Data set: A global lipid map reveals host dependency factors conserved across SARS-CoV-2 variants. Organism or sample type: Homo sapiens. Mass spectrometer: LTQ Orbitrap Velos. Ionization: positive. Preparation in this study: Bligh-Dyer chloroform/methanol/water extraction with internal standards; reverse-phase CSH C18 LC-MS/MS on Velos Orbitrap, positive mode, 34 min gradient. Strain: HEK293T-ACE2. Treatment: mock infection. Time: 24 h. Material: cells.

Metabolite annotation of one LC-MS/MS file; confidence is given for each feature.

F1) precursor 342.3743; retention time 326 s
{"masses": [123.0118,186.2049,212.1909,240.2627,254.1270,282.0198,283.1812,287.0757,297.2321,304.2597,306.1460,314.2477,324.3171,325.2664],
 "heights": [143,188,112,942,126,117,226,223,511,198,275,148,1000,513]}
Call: No confident match or formula.

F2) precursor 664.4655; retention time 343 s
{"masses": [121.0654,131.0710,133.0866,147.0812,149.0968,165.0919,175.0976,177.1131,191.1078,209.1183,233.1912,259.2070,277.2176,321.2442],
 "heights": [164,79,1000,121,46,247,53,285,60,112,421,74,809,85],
 "label": ["C8H9O+","C6H11O3+","C6H13O3+","C10H11O+","C10H13O+","C10H13O2+","C8H15O4+","C8H17O4+","C12H15O2+","C12H17O3+","C16H25O+","C18H27O+","C18H29O2+","C20H33O3+"]}
Call: Likely formula C34H62O11 ([M+NH4]+, ion C34H66NO11+). Likely class: Benzene and substituted derivatives. (p = 0.97).
Structure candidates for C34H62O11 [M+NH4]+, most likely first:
  Oxtoxynol-10, CC(C)(C)CC(C)(C)c1ccc(OCCOCCOCCOCCOCCOCCOCCOCCOCCOCCO)cc1: 47%
  CCCCCCCCc1ccc(OCCOCCOCCOCCOCCOCCOCCOCCOCCOCCO)cc1: 9%
  CCCCCC(C)(C)c1ccc(OCCOCCOCCOCCOCCOCCOCCOCCOCCOCCO)cc1: 3%
  none of these: 41%

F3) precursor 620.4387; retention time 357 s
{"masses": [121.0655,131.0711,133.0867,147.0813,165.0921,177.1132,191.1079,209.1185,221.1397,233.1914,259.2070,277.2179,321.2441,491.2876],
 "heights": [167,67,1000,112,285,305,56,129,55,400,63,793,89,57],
 "label": ["C8H9O+","C6H11O3+","C6H13O3+","C10H11O+","C10H13O2+","C8H17O4+","C12H15O2+","C12H17O3+","C10H21O5+","C16H25O+","C18H27O+","C18H29O2+","C20H33O3+","C24H43O10+"]}
Call: Likely formula C32H58O10 ([M+NH4]+, ion C32H62NO10+). Likely class: Benzene and substituted derivatives. (p = 1.00).
Structure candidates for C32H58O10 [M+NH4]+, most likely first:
  Igepal CA, CC(C)(C)CC(C)(C)c1ccc(OCCOCCOCCOCCOCCOCCOCCOCCOCCO)cc1: 44%
  CCCCCCCCc1ccc(OCCOCCOCCOCCOCCOCCOCCOCCOCCO)cc1: 14%
  none of these: 42%

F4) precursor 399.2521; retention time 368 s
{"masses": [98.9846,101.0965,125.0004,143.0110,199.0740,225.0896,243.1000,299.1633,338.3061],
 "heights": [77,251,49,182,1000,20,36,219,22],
 "label": ["H4O4P+","C6H13O+ (piece *CCOCCCC)","C2H6O4P+","C2H8O5P+","C6H16O5P+","C8H18O5P+","C8H20O6P+","C12H28O6P+ (piece *OP(=O)(OCCOCCCC)OCCOCCCC)",""]}
Call: Level 2: Tri(butoxyethyl)phosphate | C18H39O7P | [M+H]+ | CCCCOCCOP(=O)(OCCOCCCC)OCCOCCCC. Belongs to Organic acids and derivatives > Organic phosphoric acids and derivatives.

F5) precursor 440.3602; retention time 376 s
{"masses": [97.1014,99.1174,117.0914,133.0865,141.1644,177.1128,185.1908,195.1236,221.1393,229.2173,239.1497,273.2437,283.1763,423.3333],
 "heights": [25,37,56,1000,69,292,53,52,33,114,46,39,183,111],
 "label": ["","","C6H13O2+","C6H13O3+","C10H21+","C8H17O4+","C12H25O+","C8H19O5+","","C14H29O2+","C10H23O6+","","C12H27O7+","C22H47O7+ (NH3 lost)"]}
Call: Likely formula C22H46O7 ([M+NH4]+, ion C22H50NO7+). Likely class: Organooxygen compounds. (p = 1.00).
Structure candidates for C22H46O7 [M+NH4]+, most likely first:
  CCCCCCCCCCOCCOCCOCCOCCOCCOCCO: 48%
  CC(C)CCCCCCCOCCOCCOCCOCCOCCOCCO: 5%
  none of these: 47%

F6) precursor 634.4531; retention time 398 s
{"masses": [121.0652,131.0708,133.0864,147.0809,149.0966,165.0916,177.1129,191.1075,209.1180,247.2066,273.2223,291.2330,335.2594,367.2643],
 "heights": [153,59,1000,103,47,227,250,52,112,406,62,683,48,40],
 "label": ["C8H9O+","C6H11O3+","C6H13O3+","C10H11O+","C10H13O+","C10H13O2+","C8H17O4+","C12H15O2+","C12H17O3+","C17H27O+","C19H29O+","C19H31O2+","C21H35O3+",""]}
Call: [M+NH4]+ of C33H60O10: Nonoxynol-9, CCCCCCCCCc1ccc(OCCOCCOCCOCCOCCOCCOCCOCCOCCO)cc1, or an isomer much like it. Likely class: Phenol ethers. (p = 1.00).
Structure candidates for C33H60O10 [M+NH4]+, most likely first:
  Nonoxynol-9, CCCCCCCCCc1ccc(OCCOCCOCCOCCOCCOCCOCCOCCOCCO)cc1: 38%
  CCC(C)CC(C)(CC)c1ccc(OCCOCCOCCOCCOCCOCCOCCOCCOCCO)cc1: 6%
  CCC(C)CCC(CC)c1ccc(OCCOCCOCCOCCOCCOCCOCCOCCOCCO)cc1: 5%
  CCCCCCC(C)(C)c1ccc(OCCOCCOCCOCCOCCOCCOCCOCCOCCO)cc1: 4%
  none of these: 47%

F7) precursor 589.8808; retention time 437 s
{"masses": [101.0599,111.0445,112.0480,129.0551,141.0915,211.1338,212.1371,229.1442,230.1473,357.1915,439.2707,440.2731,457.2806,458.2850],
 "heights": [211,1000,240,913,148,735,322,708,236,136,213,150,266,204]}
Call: No confident match or formula.

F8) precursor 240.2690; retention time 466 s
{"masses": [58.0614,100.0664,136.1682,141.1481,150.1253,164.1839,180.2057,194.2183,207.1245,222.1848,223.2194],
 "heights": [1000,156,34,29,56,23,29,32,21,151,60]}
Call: Not annotated.

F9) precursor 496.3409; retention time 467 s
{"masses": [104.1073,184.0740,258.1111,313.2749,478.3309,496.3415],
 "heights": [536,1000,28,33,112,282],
 "label": ["C5H14NO+","C5H15NO4P+","","","C24H49NO6P+ (H2O lost)","C24H51NO7P+ (precursor)"]}
Call: Lipid: LPC 16:0 (C24H50NO7P, [M+H]+). The spectrum gives chain length, not branching or attachment site.

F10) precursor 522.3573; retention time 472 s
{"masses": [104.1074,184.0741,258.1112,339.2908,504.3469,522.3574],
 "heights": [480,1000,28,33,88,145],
 "label": ["C5H14NO+","C5H15NO4P+","","","C26H51NO6P+ (H2O lost)","C26H53NO7P+ (precursor)"]}
Call: [M+H]+ of LPC 18:1, C26H52NO7P (rule-based lipid annotation).

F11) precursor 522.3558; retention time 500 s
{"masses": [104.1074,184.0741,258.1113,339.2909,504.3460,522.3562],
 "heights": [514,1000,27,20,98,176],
 "label": ["C5H14NO+","C5H15NO4P+","","","C26H51NO6P+ (H2O lost)","C26H53NO7P+ (precursor)"]}
Call: LPC 18:1, C26H52NO7P, [M+H]+; lysophosphatidylcholine by its class-specific fragments.

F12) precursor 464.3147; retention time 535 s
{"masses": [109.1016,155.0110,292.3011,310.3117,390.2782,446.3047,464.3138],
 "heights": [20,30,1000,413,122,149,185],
 "label": ["","","C20H38N+","C20H40NO+","C20H41NO4P+ (C3H6O2 lost)","C23H45NO5P+ (H2O lost)","C23H47NO6P+ (precursor)"]}
Call: [M+H]+ of LPE O-18:2, C23H46NO6P. (p = 0.95)

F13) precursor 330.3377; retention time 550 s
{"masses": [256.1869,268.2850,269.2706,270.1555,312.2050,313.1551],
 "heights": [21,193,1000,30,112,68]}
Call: Ion formula C20H44NO2+; adduct and structure open. (p = 0.94)

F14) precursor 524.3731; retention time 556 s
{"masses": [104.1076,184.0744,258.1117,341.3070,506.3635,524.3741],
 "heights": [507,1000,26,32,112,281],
 "label": ["C5H14NO+","C5H15NO4P+","","","C26H53NO6P+ (H2O lost)","C26H55NO7P+ (precursor)"]}
Call: LPC 18:0, C26H54NO7P, [M+H]+; lysophosphatidylcholine by its class-specific fragments. Branching and the place of the chain on the backbone are not determined.

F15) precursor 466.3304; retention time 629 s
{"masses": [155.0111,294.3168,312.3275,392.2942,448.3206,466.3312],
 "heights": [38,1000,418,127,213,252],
 "label": ["","C20H40N+","C20H42NO+","C20H43NO4P+ (C3H6O2 lost)","C23H47NO5P+ (H2O lost)","C23H49NO6P+ (precursor)"]}
Call: Likely formula C23H48NO6P ([M+H]+, ion C23H49NO6P+). Likely class: Glycerophospholipids. (p = 0.98)

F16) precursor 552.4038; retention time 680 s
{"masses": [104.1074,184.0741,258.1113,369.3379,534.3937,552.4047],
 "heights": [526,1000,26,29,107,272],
 "label": ["C5H14NO+","C5H15NO4P+","","","C28H57NO6P+ (H2O lost)","C28H59NO7P+ (precursor)"]}
Call: LPC 20:0, C28H58NO7P, [M+H]+; lysophosphatidylcholine by its class-specific fragments.

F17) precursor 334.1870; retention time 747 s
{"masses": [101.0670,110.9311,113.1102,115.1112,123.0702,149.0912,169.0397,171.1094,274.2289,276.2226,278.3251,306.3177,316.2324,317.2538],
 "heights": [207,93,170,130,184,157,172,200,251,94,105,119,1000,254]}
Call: No annotation.

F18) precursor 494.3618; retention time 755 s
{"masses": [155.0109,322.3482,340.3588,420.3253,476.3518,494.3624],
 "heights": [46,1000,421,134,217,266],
 "label": ["C3H8O5P+","C22H44N+","C22H46NO+","C22H47NO4P+ (C3H6O2 lost)","C25H51NO5P+ (H2O lost)","C25H53NO6P+ (precursor)"]}
Call: [M+H]+ of LPE O-20:1, C25H52NO6P. (p = 0.91)

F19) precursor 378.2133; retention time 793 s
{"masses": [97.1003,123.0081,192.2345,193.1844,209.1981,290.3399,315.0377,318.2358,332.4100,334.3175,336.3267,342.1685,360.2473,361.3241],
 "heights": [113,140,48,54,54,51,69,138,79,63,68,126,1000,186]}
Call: Unknown.

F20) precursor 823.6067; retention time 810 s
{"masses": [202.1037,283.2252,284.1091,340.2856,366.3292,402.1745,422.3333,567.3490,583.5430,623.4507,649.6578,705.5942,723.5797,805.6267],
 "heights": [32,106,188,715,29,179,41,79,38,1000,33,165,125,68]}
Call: Unassigned.

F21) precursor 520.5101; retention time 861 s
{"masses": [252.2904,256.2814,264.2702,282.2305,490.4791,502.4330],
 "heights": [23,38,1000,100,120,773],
 "label": ["","","C18H34N+","","",""]}
Call: Cer 18:1;O2/16:0, C34H67NO3, [M+H-H2O]+; ceramide by its class-specific fragments.

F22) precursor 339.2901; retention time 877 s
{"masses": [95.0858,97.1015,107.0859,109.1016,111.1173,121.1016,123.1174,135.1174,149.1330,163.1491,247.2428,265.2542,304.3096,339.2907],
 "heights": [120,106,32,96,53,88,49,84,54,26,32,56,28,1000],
 "label": ["C7H11+","C7H13+","C8H11+","C8H13+","C8H15+","C9H13+","C9H15+","C10H15+","C11H17+","C12H19+","C18H31+ (C3H8O3 lost)","C18H33O+ (C3H6O2 lost)","","C21H39O3+ (precursor)"]}
Call: Ion formula C21H39O3+; adduct and structure open. (p = 1.00)

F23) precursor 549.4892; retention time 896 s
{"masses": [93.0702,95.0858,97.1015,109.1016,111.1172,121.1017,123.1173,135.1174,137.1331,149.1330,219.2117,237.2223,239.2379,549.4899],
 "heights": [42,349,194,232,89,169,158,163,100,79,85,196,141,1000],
 "label": ["C7H9+","C7H11+","C7H13+","C8H13+","C8H15+","C9H13+","C9H15+","C10H15+","C10H17+","C11H17+","C16H27+","C16H29O+","C16H31O+","C35H65O4+ (precursor)"]}
Call: Likely formula C35H66O5 ([M+H-H2O]+, ion C35H65O4+). Likely class: Glycerolipids. (p = 0.92)

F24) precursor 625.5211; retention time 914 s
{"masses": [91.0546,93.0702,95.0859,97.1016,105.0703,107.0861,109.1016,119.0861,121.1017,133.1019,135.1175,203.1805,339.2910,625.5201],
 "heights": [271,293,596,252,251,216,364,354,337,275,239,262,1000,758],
 "label": ["C7H7+","C7H9+","C7H11+","C7H13+","C8H9+","C8H11+","C8H13+","C9H11+","C9H13+","C10H13+","C10H15+","C15H23+","C21H39O3+","C41H69O4+ (precursor)"]}
Call: Likely formula C41H70O5 ([M+H-H2O]+, ion C41H69O4+). Likely class: Glycerolipids. (p = 0.98)

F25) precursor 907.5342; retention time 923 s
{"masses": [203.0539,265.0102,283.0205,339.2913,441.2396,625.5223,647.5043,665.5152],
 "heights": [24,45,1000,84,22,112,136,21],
 "label": ["","","C6H13NaO9P+","C21H39O3+","","","",""]}
Call: Likely formula C47H81O13P ([M+Na]+, ion C47H81NaO13P+). Likely class: Glycerophospholipids. (p = 0.98)

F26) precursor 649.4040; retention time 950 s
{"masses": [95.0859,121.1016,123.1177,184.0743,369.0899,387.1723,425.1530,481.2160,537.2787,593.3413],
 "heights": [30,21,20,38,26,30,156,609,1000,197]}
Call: Unassigned.

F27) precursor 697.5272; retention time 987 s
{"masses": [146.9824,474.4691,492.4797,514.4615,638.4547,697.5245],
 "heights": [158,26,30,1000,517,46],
 "label": ["C2H5NaO4P+","","","","C34H66NNaO6P+ (C3H9N lost)","C37H75N2NaO6P+ (precursor)"]}
Call: [M+Na]+ of SM 32:1;O2, C37H75N2O6P. (p = 0.97)

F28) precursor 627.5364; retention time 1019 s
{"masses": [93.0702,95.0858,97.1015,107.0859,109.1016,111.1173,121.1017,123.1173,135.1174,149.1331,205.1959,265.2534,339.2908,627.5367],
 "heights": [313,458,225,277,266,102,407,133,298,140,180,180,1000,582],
 "label": ["C7H9+","C7H11+","C7H13+","C8H11+","C8H13+","C8H15+","C9H13+","C9H15+","C10H15+","C11H17+","C15H25+","C18H33O+","C21H39O3+","C41H71O4+ (precursor)"]}
Call: Likely formula C41H72O5 ([M+H-H2O]+, ion C41H71O4+). Likely class: Glycerolipids. (p = 0.96)

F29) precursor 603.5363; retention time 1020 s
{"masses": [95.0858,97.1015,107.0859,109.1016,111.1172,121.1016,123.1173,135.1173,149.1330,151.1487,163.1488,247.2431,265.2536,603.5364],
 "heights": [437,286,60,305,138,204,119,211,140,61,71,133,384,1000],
 "label": ["C7H11+","C7H13+","C8H11+","C8H13+","C8H15+","C9H13+","C9H15+","C10H15+","C11H17+","C11H19+","C12H19+","C18H31+","C18H33O+","C39H71O4+ (precursor)"]}
Call: Likely formula C39H72O5 ([M+H-H2O]+, ion C39H71O4+). Likely class: Glycerolipids. (p = 0.96)

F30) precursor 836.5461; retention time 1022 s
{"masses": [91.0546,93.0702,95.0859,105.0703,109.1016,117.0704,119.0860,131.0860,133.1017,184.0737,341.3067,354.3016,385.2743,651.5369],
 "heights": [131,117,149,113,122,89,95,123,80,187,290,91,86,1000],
 "label": ["C7H7+","C7H9+","C7H11+","C8H9+","C8H13+","C9H9+","C9H11+","C10H11+","C10H13+","","C21H41O3+","C21H40NO3+","",""]}
Call: [M+H]+ of PS 40:6, C46H78NO10P (rule-based lipid annotation).

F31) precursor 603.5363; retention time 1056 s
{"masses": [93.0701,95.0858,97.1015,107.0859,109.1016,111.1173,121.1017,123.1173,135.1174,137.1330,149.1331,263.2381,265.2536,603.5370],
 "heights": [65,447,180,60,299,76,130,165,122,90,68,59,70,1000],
 "label": ["C7H9+","C7H11+","C7H13+","C8H11+","C8H13+","C8H15+","C9H13+","C9H15+","C10H15+","C10H17+","C11H17+","C18H31O+","C18H33O+","C39H71O4+ (precursor)"]}
Call: Likely formula C39H72O5 ([M+H-H2O]+, ion C39H71O4+). Likely class: Glycerolipids. (p = 0.91)

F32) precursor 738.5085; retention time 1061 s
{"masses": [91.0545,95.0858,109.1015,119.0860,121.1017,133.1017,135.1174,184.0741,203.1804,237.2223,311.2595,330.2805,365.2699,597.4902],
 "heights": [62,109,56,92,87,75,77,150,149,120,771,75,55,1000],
 "label": ["C7H7+","C7H11+","C8H13+","C9H11+","C9H13+","C10H13+","C10H15+","C5H15NO4P+","C15H23+","C16H29O+","C19H35O3+","C22H36NO+","C22H37O4+","C39H65O4+"]}
Call: Ion formula C41H73NO8P+; adduct and structure open. Likely class: Glycerophospholipids. (p = 1.00)

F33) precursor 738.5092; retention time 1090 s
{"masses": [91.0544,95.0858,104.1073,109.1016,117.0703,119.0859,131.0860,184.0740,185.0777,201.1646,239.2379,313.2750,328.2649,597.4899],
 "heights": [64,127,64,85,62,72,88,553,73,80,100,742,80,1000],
 "label": ["C7H7+","C7H11+","C5H14NO+","C8H13+","C9H9+","C9H11+","C10H11+","C5H15NO4P+","","C15H21+","C16H31O+","C19H37O3+","C22H34NO+","C39H65O4+"]}
Call: Ion formula C41H73NO8P+; adduct and structure open. Likely class: Glycerophospholipids. (p = 1.00)
